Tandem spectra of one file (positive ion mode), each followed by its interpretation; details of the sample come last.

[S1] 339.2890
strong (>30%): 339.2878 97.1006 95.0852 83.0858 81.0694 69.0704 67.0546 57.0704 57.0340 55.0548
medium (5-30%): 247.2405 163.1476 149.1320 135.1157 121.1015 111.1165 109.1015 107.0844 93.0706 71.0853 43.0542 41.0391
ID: Composition C21H39O3+; not identified further. Likely class: Glycerolipids. Confidence 1.00.
Peaks:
41.0391 C3H5+
43.0542 C3H7+
55.0548 C4H7+
57.0340 C3H5O+
57.0704 C4H9+
67.0546 C5H7+
69.0704 C5H9+
71.0853 C5H11+
81.0694 C6H9+
83.0858 C6H11+
93.0706 C7H9+
95.0852 C7H11+
97.1006 C7H13+
107.0844 C8H11+
109.1015 C8H13+
111.1165 C8H15+
121.1015 C9H13+
135.1157 C10H15+
149.1320 C11H17+
163.1476 C12H19+
247.2405 C18H31+
339.2878 C21H39O3+ (precursor)

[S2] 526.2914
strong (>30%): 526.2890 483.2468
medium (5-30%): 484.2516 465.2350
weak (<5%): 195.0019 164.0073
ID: [M+Na]+ of LPE 20:3, C25H46NO7P. Confidence 0.95.
Peaks:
164.0073 C2H8NNaO4P+
195.0019 C3H9NaO6P+
465.2350 C23H39NaO6P+
483.2468 C23H41NaO7P+
526.2890 C25H46NNaO7P+ (precursor)

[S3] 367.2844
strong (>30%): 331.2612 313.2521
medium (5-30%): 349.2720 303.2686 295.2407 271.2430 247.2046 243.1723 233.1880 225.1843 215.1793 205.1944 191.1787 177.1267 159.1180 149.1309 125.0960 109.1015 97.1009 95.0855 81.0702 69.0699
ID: Composition C22H39O4+; not identified further. Confidence 0.98.
Peaks:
69.0699 C5H9+
81.0702 C6H9+
95.0855 C7H11+
97.1009 C7H13+
109.1015 C8H13+
125.0960 C8H13O+
149.1309 C11H17+
177.1267 C12H17O+
191.1787 C14H23+
205.1944 C15H25+
225.1843 C14H25O2+
233.1880 C16H25O+
247.2046 C17H27O+
271.2430 C20H31+
295.2407 C22H31+
303.2686 C21H35O+
313.2521 C22H33O+
331.2612 C22H35O2+
349.2720 C22H37O3+

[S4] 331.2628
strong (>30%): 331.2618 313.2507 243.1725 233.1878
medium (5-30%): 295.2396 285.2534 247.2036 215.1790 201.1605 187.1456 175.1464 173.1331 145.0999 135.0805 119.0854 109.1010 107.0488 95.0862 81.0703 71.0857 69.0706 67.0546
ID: Composition C22H35O2+; not identified further. Confidence 1.00.
Peaks:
67.0546 C5H7+
69.0706 C5H9+
71.0857 C5H11+
81.0703 C6H9+
95.0862 C7H11+
107.0488 C7H7O+
109.1010 C8H13+
119.0854 C9H11+
135.0805 C9H11O+
145.0999 C11H13+
173.1331 C13H17+
175.1464 C13H19+
215.1790 C16H23+
233.1878 C16H25O+
243.1725 C17H23O+
247.2036 C17H27O+
295.2396 C22H31+
313.2507 C22H33O+
331.2618 C22H35O2+ (precursor)

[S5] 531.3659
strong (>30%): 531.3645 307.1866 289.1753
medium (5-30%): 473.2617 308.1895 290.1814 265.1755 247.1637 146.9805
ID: C30H52NaO6+; most likely C30H52O6 as [M+Na]+. No structure assigned. Confidence 0.94.
Peaks:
265.1755 C14H26NaO3+
289.1753 C16H26NaO3+
307.1866 C16H28NaO4+
531.3645 C30H52NaO6+ (precursor)

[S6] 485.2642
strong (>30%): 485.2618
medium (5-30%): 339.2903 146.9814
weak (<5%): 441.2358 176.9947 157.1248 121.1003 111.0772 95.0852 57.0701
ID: C23H43NaO7P+; most likely C23H43O7P as [M+Na]+. No structure assigned. Confidence 0.94.
Peaks:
57.0701 C4H9+
95.0852 C7H11+
111.0772 C5H12NaO+
121.1003 C9H13+
146.9814 C2H5NaO4P+
339.2903 C21H39O3+
485.2618 C23H43NaO7P+ (precursor)
Candidates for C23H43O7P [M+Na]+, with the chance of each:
CCCCCCCCC=CCCCCCCCC(=O)OCC(O)COP1(=O)OCCO1 (in silico) (17%)
C=COP(=O)(O)OCC(O)COC(=O)CCCCCCCC=CCCCCCCCC (in silico) (3%)
other (80%)

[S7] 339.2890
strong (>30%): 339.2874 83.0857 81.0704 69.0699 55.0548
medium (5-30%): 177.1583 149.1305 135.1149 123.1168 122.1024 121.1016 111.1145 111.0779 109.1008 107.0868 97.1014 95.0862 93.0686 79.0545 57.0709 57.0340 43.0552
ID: C21H39O3+; most likely C21H40O4 as [M+H-H2O]+. No structure assigned. Confidence 0.95.
Peaks:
43.0552 C3H7+
55.0548 C4H7+
57.0340 C3H5O+
57.0709 C4H9+
69.0699 C5H9+
79.0545 C6H7+
81.0704 C6H9+
83.0857 C6H11+
93.0686 C7H9+
95.0862 C7H11+
97.1014 C7H13+
109.1008 C8H13+
121.1016 C9H13+
123.1168 C9H15+
339.2874 C21H39O3+ (precursor)

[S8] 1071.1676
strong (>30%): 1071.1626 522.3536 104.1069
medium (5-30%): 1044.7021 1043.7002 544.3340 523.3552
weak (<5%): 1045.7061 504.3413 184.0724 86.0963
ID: Unassigned.

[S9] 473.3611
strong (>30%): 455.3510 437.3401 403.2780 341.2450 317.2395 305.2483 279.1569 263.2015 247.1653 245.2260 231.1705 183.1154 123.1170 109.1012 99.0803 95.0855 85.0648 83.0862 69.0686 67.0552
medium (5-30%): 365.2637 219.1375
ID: Composition C30H49O4+; not identified further. Confidence 1.00.
Peaks:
67.0552 C5H7+
69.0686 C5H9+
83.0862 C6H11+
85.0648 C5H9O+
95.0855 C7H11+
99.0803 C6H11O+
109.1012 C8H13+
123.1170 C9H15+
183.1154 C14H15+
219.1375 C14H19O2+
245.2260 C18H29+
263.2015 C17H27O2+
279.1569 C16H23O4+
305.2483 C20H33O2+
341.2450 C23H33O2+
437.3401 C30H45O2+
455.3510 C30H47O3+
Candidates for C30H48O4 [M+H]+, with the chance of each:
Maslinic acid, CC1(C)CCC2(C(=O)O)CCC3(C)C(=CCC4C5(C)CC(O)C(O)C(C)(C)C5CCC43C)C2C1 (20%)
other (80%)

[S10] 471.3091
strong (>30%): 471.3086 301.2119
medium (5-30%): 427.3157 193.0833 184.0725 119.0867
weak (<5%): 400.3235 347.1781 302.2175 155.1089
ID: Unknown.

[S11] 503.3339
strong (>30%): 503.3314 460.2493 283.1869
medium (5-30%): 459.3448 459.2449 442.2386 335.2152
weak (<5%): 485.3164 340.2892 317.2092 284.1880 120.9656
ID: Unknown.

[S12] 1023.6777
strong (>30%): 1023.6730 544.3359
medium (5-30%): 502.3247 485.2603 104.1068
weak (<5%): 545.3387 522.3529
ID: Not annotated.

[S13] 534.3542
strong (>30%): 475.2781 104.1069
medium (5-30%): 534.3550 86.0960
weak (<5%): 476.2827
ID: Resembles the [M+Na]+ spectrum of LPC O-18:0 (m/z 532.3737); the precursor differs by +O -CH2. (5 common, 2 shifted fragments) That gives C25H54NO7P ([M+Na]+).
Peaks:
86.0960 C5H12N+
104.1069 C5H14NO+
475.2781 C22H45NaO7P+
534.3550 C25H54NNaO7P+ (precursor)

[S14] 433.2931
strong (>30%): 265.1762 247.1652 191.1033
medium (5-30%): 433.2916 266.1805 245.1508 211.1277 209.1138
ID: C24H42NaO5+; most likely C24H42O5 as [M+Na]+. No structure assigned. Confidence 0.95.
Peaks:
191.1033 C10H16NaO2+
209.1138 C10H18NaO3+
245.1508 C14H22NaO2+
247.1652 C14H24NaO2+
265.1762 C14H26NaO3+
433.2916 C24H42NaO5+ (precursor)
Candidates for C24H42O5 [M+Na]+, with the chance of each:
3-(3-hydroxytetradec-2-enoyloxy)dec-2-enoic acid, CCCCCCCCCCCC(O)=CC(=O)OC(=CC(=O)O)CCCCCCC (41%)
3-(3-hydroxydec-2-enoyloxy)tetradec-2-enoic acid, CCCCCCCCCCCC(=CC(=O)O)OC(=O)C=C(O)CCCCCCC (28%)
other (31%)

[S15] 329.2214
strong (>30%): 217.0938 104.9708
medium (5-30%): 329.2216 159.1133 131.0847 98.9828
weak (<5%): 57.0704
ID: No annotation.

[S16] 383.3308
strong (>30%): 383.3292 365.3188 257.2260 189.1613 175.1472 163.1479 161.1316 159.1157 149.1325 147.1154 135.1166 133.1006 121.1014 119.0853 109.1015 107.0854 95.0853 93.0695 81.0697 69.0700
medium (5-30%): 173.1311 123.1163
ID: Composition C27H43O+; not identified further. Confidence 1.00.
Peaks:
69.0700 C5H9+
81.0697 C6H9+
93.0695 C7H9+
95.0853 C7H11+
107.0854 C8H11+
109.1015 C8H13+
119.0853 C9H11+
121.1014 C9H13+
123.1163 C9H15+
133.1006 C10H13+
135.1166 C10H15+
147.1154 C11H15+
149.1325 C11H17+
159.1157 C12H15+
161.1316 C12H17+
163.1479 C12H19+
173.1311 C13H17+
175.1472 C13H19+
257.2260 C19H29+
365.3188 C27H41+
383.3292 C27H43O+ (precursor)

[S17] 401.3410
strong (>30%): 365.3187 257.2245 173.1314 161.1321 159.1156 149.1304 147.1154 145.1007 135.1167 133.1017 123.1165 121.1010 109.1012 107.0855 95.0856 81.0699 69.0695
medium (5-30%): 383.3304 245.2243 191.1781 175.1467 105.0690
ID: Composition C27H45O2+; not identified further. Confidence 1.00.
Peaks:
69.0695 C5H9+
81.0699 C6H9+
95.0856 C7H11+
105.0690 C8H9+
107.0855 C8H11+
109.1012 C8H13+
121.1010 C9H13+
123.1165 C9H15+
133.1017 C10H13+
135.1167 C10H15+
145.1007 C11H13+
147.1154 C11H15+
159.1156 C12H15+
161.1321 C12H17+
173.1314 C13H17+
175.1467 C13H19+
191.1781 C14H23+
245.2243 C18H29+
257.2245 C19H29+
365.3187 C27H41+
383.3304 C27H43O+

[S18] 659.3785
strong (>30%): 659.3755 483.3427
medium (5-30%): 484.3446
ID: C35H56NaO10+; most likely C35H56O10 as [M+Na]+. No structure assigned. Confidence 0.98.
Peaks:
483.3427 C29H48NaO4+
659.3755 C35H56NaO10+ (precursor)

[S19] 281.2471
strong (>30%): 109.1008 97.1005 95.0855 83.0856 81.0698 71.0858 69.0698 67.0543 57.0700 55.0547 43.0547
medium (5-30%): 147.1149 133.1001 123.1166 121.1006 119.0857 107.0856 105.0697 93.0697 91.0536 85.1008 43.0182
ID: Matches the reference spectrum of 9,10-Dihydroxystearic acid. Formula C18H36O4, ion [M+H-2H2O]+, structure CCCCCCCCC(O)C(O)CCCCCCCC(=O)O. In shorthand, FA 18:0;O2. Chain isomers are possible. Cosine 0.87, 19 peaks.
Peaks:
55.0547 C4H7+
57.0700 C4H9+
67.0543 C5H7+
69.0698 C5H9+
71.0858 C5H11+
81.0698 C6H9+
83.0856 C6H11+
85.1008 C6H13+
91.0536 C7H7+
93.0697 C7H9+
95.0855 C7H11+
97.1005 C7H13+
105.0697 C8H9+
109.1008 C8H13+
119.0857 C9H11+
123.1166 C9H15+
133.1001 C10H13+

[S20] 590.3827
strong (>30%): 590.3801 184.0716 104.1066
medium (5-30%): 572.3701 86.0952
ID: C30H57NO8P+; most likely C30H56NO8P as [M+H]+. No structure assigned. Likely class: Glycerophospholipids. Confidence 0.95.
Peaks:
86.0952 C5H12N+
104.1066 C5H14NO+
184.0716 C5H15NO4P+
572.3701 C30H55NO7P+
590.3801 C30H57NO8P+ (precursor)
Candidates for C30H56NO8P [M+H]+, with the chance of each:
CCCCCc1oc(CCCCCCCCCCC(=O)OCC(O)COP(=O)([O-])OCC[N+](C)(C)C)c(C)c1C (in silico) (14%)
CCCCCc1oc(CCCCCCCCCCC(=O)OC(CO)COP(=O)([O-])OCC[N+](C)(C)C)c(C)c1C (in silico) (6%)
other (80%)

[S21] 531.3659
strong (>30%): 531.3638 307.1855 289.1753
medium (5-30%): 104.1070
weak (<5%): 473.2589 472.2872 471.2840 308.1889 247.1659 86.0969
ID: C30H52NaO6+; most likely C30H52O6 as [M+Na]+. No structure assigned. Confidence 0.92.
Peaks:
247.1659 C14H24NaO2+
289.1753 C16H26NaO3+
307.1855 C16H28NaO4+
531.3638 C30H52NaO6+ (precursor)

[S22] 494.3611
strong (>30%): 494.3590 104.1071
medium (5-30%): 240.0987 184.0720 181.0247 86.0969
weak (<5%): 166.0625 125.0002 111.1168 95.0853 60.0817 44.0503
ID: C25H53NO6P+; most likely C25H52NO6P as [M+H]+. No structure assigned. Confidence 0.95.
Peaks:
44.0503 C2H6N+
60.0817 C3H10N+
86.0969 C5H12N+
95.0853 C7H11+
104.1071 C5H14NO+
111.1168 C8H15+
125.0002 C2H6O4P+
166.0625 C5H13NO3P+
181.0247 C5H10O5P+
184.0720 C5H15NO4P+
240.0987 C8H19NO5P+
494.3590 C25H53NO6P+ (precursor)

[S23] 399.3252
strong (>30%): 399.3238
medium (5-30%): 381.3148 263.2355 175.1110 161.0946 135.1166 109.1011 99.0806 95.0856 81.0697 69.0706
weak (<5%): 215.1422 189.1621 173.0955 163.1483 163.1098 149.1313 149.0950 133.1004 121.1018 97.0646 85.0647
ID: Composition C27H43O2+; not identified further. Likely class: Steroids and steroid derivatives. Confidence 1.00.
Peaks:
69.0706 C5H9+
81.0697 C6H9+
85.0647 C5H9O+
95.0856 C7H11+
97.0646 C6H9O+
99.0806 C6H11O+
109.1011 C8H13+
121.1018 C9H13+
133.1004 C10H13+
135.1166 C10H15+
149.0950 C10H13O+
149.1313 C11H17+
161.0946 C11H13O+
163.1483 C12H19+
173.0955 C12H13O+
175.1110 C12H15O+
189.1621 C14H21+
215.1422 C15H19O+
263.2355 C18H31O+
381.3148 C27H41O+
399.3238 C27H43O2+ (precursor)
Candidates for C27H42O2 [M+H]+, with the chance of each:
CC(C)C(O)CCC(C)C1CCC2C3C=CC4=CC(=O)CCC4(C)C3CCC12C (10%)
CC(CCCC(C)(C)O)C1CCC2C3C=CC4=CC(O)=CCC4(C)C3CCC12C (5%)
other (85%)

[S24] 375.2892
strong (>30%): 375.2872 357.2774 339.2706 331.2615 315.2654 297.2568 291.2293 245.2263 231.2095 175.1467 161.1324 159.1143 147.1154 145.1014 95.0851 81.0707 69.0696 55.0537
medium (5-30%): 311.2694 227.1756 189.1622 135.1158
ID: Composition C24H39O3+; not identified further. Confidence 0.99.
Peaks:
55.0537 C4H7+
69.0696 C5H9+
81.0707 C6H9+
95.0851 C7H11+
135.1158 C10H15+
145.1014 C11H13+
147.1154 C11H15+
161.1324 C12H17+
175.1467 C13H19+
189.1622 C14H21+
231.2095 C17H27+
245.2263 C18H29+
291.2293 C19H31O2+
297.2568 C22H33+
315.2654 C22H35O+
331.2615 C22H35O2+
357.2774 C24H37O2+
375.2872 C24H39O3+ (precursor)

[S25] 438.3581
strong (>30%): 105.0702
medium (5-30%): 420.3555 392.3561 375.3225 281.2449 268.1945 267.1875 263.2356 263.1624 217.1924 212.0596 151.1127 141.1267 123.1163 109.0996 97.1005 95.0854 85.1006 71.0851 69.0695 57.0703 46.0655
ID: C26H48NO4+; most likely C26H44O4 as [M+NH4]+. No structure assigned. Confidence 0.89.
Peaks:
57.0703 C4H9+
69.0695 C5H9+
71.0851 C5H11+
85.1006 C6H13+
95.0854 C7H11+
97.1005 C7H13+
105.0702 C8H9+
123.1163 C9H15+
141.1267 C9H17O+
151.1127 C10H15O+
263.2356 C18H31O+
281.2449 C18H33O2+
375.3225 C25H43O2+
Candidates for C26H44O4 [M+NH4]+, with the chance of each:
CCCCCCCCC(O)C(O)CCCCCCCC(=O)OCCc1ccccc1 (in silico) (19%)
other (81%)

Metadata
Species: Homo sapiens
MS platform: 6545 Q-TOF LC/MS
Dataset: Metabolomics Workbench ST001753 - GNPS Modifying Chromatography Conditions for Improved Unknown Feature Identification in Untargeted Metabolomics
